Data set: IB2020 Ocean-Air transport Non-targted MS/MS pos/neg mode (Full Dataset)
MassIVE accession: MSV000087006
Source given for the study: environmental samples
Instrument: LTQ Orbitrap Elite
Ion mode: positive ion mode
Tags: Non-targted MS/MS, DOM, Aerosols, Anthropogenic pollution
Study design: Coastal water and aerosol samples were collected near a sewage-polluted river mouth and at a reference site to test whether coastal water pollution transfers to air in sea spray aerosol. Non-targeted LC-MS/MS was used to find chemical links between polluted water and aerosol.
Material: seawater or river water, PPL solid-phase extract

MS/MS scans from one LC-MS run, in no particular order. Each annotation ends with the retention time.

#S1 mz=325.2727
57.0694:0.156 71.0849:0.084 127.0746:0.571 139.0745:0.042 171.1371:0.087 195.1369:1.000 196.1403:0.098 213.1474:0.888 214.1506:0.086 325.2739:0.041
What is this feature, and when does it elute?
The ion is C20H37O3+. (p = 0.97). RT = 10.7 min.
Peaks: m/z 57.0694 C4H9+; m/z 71.0849 C5H11+; m/z 127.0746 C7H11O2+; m/z 139.0745 C8H11O2+; m/z 171.1371 C10H19O2+; m/z 195.1369 C12H19O2+; m/z 213.1474 C12H21O3+; m/z 325.2739 precursor

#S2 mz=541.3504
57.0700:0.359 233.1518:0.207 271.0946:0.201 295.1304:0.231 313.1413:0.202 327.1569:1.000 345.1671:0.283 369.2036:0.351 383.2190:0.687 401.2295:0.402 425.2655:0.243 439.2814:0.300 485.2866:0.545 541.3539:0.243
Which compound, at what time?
C33H49O6+; most likely C33H48O6 as [M+H]+. No structure assigned. (p = 0.95). RT = 10.9 min.
Peaks: m/z 57.0700 C4H9+; m/z 233.1518 C15H21O2+; m/z 271.0946 C16H15O4+; m/z 295.1304 C19H19O3+; m/z 313.1413 C19H21O4+; m/z 327.1569 C20H23O4+; m/z 345.1671 C20H25O5+; m/z 369.2036 C23H29O4+; m/z 383.2190 C24H31O4+; m/z 401.2295 C24H33O5+; m/z 425.2655 C27H37O4+; m/z 439.2814 C28H39O4+; m/z 485.2866 C29H41O6+; m/z 541.3539 precursor

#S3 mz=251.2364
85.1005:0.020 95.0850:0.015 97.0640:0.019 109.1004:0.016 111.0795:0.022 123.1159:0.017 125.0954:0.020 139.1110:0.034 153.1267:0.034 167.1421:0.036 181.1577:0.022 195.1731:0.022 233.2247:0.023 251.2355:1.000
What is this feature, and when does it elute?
The ion is C17H31O+. (p = 0.99). RT = 10.6 min.
Peaks: m/z 85.1005 C6H13+; m/z 95.0850 C7H11+; m/z 97.0640 C6H9O+; m/z 109.1004 C8H13+; m/z 111.0795 C7H11O+; m/z 123.1159 C9H15+; m/z 125.0954 C8H13O+; m/z 139.1110 C9H15O+; m/z 153.1267 C10H17O+; m/z 167.1421 C11H19O+; m/z 181.1577 C12H21O+; m/z 195.1731 C13H23O+; m/z 233.2247 C17H29+; m/z 251.2355 precursor

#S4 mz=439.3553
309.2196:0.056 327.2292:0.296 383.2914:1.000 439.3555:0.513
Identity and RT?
The ion is C30H47O2+. (p = 0.99). RT = 11.2 min.
Peaks: m/z 309.2196 C22H29O+; m/z 327.2292 C22H31O2+; m/z 383.2914 C26H39O2+; m/z 439.3555 precursor

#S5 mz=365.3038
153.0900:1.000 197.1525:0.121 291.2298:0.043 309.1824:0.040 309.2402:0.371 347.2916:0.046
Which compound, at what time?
The ion is C23H41O3+. (p = 0.94). RT = 10.5 min.
Peaks: m/z 153.0900 C9H13O2+; m/z 197.1525 C12H21O2+; m/z 291.2298 C19H31O2+; m/z 309.2402 C19H33O3+; m/z 347.2916 C23H39O2+

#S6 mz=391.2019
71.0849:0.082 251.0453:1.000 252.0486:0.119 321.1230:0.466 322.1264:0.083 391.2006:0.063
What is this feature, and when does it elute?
C22H32O4P+; most likely C22H31O4P as [M+H]+. No structure assigned. Likely class: Organic phosphoric acids and derivatives. (p = 0.99). RT = 10.2 min.
Peaks: m/z 71.0849 C5H11+; m/z 251.0453 C12H12O4P+; m/z 321.1230 C17H22O4P+; m/z 391.2006 precursor
Ranked candidates for C22H31O4P [M+H]+: bis[4-(2-methylbutan-2-yl)phenyl] hydrogen phosphate, CCC(C)(C)c1ccc(OP(=O)(O)Oc2ccc(C(C)(C)CC)cc2)cc1, p=0.21; Isodecyl diphenyl phosphate, CC(C)CCCCCCCOP(=O)(Oc1ccccc1)Oc1ccccc1, p=0.04; something else, p=0.75

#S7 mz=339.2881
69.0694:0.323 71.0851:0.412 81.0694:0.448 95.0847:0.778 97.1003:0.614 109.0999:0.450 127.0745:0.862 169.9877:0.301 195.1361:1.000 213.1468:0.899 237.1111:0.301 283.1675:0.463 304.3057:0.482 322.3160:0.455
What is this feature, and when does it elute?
The ion is C21H39O3+. (p = 0.99). RT = 10.9 min.
Peaks: m/z 69.0694 C5H9+; m/z 71.0851 C5H11+; m/z 81.0694 C6H9+; m/z 95.0847 C7H11+; m/z 97.1003 C7H13+; m/z 109.0999 C8H13+; m/z 127.0745 C7H11O2+; m/z 195.1361 C12H19O2+; m/z 213.1468 C12H21O3+
Ranked candidates for C21H38O3 [M+H]+: Glycidyl oleate, CCCCCCCCC=CCCCCCCCC(=O)OCC1CO1, p=0.07; something else, p=0.93

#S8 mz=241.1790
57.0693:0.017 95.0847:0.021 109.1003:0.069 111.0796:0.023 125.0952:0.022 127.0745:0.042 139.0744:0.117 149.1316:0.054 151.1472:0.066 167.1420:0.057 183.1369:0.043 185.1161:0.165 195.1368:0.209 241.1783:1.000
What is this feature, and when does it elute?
The ion is C14H25O3+. (p = 0.96). RT = 9.1 min.
Peaks: m/z 57.0693 C4H9+; m/z 95.0847 C7H11+; m/z 109.1003 C8H13+; m/z 111.0796 C7H11O+; m/z 125.0952 C8H13O+; m/z 127.0745 C7H11O2+; m/z 139.0744 C8H11O2+; m/z 149.1316 C11H17+; m/z 151.1472 C11H19+; m/z 167.1420 C11H19O+; m/z 183.1369 C11H19O2+; m/z 185.1161 C10H17O3+; m/z 195.1368 C12H19O2+; m/z 241.1783 precursor

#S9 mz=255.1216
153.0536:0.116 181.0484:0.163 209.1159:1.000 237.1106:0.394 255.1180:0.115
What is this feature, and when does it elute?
The ion is C13H19O5+. (p = 1.00). RT = 8.1 min.
Peaks: m/z 153.0536 C8H9O3+; m/z 181.0484 C9H9O4+; m/z 209.1159 C12H17O3+; m/z 237.1106 C13H17O4+; m/z 255.1180 precursor

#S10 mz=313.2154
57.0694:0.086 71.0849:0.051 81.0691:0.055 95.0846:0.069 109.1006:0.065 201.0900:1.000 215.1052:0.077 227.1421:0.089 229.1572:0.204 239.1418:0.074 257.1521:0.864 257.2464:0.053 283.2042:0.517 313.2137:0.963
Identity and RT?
The ion is C21H29O2+. (p = 0.99). RT = 10.6 min.
Peaks: m/z 57.0694 C4H9+; m/z 71.0849 C5H11+; m/z 81.0691 C6H9+; m/z 95.0846 C7H11+; m/z 109.1006 C8H13+; m/z 201.0900 C13H13O2+; m/z 215.1052 C14H15O2+; m/z 227.1421 C16H19O+; m/z 229.1572 C16H21O+; m/z 239.1418 C17H19O+; m/z 257.1521 C17H21O2+; m/z 283.2042 C20H27O+; m/z 313.2137 precursor

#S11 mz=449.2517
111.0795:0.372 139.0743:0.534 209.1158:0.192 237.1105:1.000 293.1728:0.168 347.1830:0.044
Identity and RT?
The ion is C25H37O7+. (p = 0.97). RT = 10.0 min.
Peaks: m/z 111.0795 C7H11O+; m/z 139.0743 C8H11O2+; m/z 209.1158 C12H17O3+; m/z 237.1105 C13H17O4+; m/z 293.1728 C17H25O4+; m/z 347.1830 C20H27O5+

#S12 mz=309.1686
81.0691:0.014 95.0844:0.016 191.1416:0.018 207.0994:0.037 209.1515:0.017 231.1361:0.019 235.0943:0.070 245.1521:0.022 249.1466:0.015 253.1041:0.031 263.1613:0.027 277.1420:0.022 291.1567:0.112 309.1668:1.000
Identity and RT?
The ion is C17H25O5+. (p = 0.95). RT = 8.0 min.
Peaks: m/z 81.0691 C6H9+; m/z 95.0844 C7H11+; m/z 191.1416 C13H19O+; m/z 207.0994 C12H15O3+; m/z 209.1515 C13H21O2+; m/z 231.1361 C15H19O2+; m/z 235.0943 C13H15O4+; m/z 245.1521 C16H21O2+; m/z 249.1466 C15H21O3+; m/z 277.1420 C16H21O4+; m/z 291.1567 C17H23O4+; m/z 309.1668 precursor

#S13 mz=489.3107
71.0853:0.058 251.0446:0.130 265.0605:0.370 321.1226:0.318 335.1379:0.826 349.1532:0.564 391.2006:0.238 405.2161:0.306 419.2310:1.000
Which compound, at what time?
C29H46O4P+; most likely C29H45O4P as [M+H]+. No structure assigned. Likely class: Organic phosphoric acids and derivatives. (p = 0.92). RT = 11.4 min.
Peaks: m/z 71.0853 C5H11+; m/z 251.0446 C12H12O4P+; m/z 265.0605 C13H14O4P+; m/z 321.1226 C17H22O4P+; m/z 335.1379 C18H24O4P+; m/z 349.1532 C19H26O4P+; m/z 391.2006 C22H32O4P+; m/z 405.2161 C23H34O4P+; m/z 419.2310 C24H36O4P+

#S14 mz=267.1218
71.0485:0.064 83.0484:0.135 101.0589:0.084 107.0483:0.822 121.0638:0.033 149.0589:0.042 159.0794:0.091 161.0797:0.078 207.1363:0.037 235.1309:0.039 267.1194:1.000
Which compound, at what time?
The ion is C14H19O5+. (p = 0.99). RT = 8.2 min.
Peaks: m/z 71.0485 C4H7O+; m/z 83.0484 C5H7O+; m/z 101.0589 C5H9O2+; m/z 107.0483 C7H7O+; m/z 121.0638 C8H9O+; m/z 149.0589 C9H9O2+; m/z 159.0794 C11H11O+; m/z 161.0797 C7H13O4+; m/z 267.1194 precursor

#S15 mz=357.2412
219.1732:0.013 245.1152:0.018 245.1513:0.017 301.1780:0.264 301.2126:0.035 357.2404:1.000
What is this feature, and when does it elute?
The ion is C23H33O3+. (p = 0.94). RT = 10.8 min.
Peaks: m/z 219.1732 C15H23O+; m/z 245.1152 C15H17O3+; m/z 245.1513 C16H21O2+; m/z 301.1780 C19H25O3+; m/z 357.2404 precursor
Ranked candidates for C23H32O3 [M+H]+: CC1(C)CC(=O)C(=Cc2cc(C(C)(C)C)c(O)c(C(C)(C)C)c2)C(=O)C1, p=0.31; CC(C)(C)c1cc(CCCc2cc(O)cc(O)c2)cc(C(C)(C)C)c1O, p=0.05; something else, p=0.64

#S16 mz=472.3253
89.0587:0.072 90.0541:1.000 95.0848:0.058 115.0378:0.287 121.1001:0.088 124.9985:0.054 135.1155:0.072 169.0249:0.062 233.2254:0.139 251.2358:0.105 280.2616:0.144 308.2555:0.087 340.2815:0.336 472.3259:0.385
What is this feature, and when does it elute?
C25H46NO7+; most likely C25H45NO7 as [M+H]+. No structure assigned. (p = 0.95). RT = 10.5 min.
Peaks: m/z 90.0541 C3H8NO2+; m/z 95.0848 C7H11+; m/z 115.0378 C5H7O3+; m/z 121.1001 C9H13+; m/z 135.1155 C10H15+; m/z 233.2254 C17H29+; m/z 251.2358 C17H31O+; m/z 280.2616 C18H34NO+; m/z 308.2555 C19H34NO2+; m/z 340.2815 C20H38NO3+; m/z 472.3259 precursor

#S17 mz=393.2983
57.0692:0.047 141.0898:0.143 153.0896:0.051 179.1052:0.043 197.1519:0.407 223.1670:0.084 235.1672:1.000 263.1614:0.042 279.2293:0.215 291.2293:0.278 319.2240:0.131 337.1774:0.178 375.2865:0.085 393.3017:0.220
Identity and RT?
The ion is C24H41O4+. (p = 0.97). RT = 11.0 min.
Peaks: m/z 57.0692 C4H9+; m/z 141.0898 C8H13O2+; m/z 153.0896 C9H13O2+; m/z 179.1052 C11H15O2+; m/z 197.1519 C12H21O2+; m/z 223.1670 C14H23O2+; m/z 235.1672 C15H23O2+; m/z 263.1614 C16H23O3+; m/z 279.2293 C18H31O2+; m/z 291.2293 C19H31O2+; m/z 319.2240 C20H31O3+; m/z 375.2865 C24H39O3+; m/z 393.3017 precursor

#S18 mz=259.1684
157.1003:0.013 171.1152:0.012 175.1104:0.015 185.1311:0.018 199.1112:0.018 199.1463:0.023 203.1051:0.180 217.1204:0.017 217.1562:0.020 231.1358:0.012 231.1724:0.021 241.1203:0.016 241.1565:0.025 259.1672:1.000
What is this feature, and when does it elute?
The ion is C17H23O2+. (p = 1.00). RT = 9.2 min.
Peaks: m/z 157.1003 C12H13+; m/z 171.1152 C13H15+; m/z 175.1104 C12H15O+; m/z 185.1311 C14H17+; m/z 199.1112 C14H15O+; m/z 199.1463 C15H19+; m/z 203.1051 C13H15O2+; m/z 217.1204 C14H17O2+; m/z 217.1562 C15H21O+; m/z 231.1358 C15H19O2+; m/z 231.1724 C16H23O+; m/z 241.1565 C17H21O+; m/z 259.1672 precursor
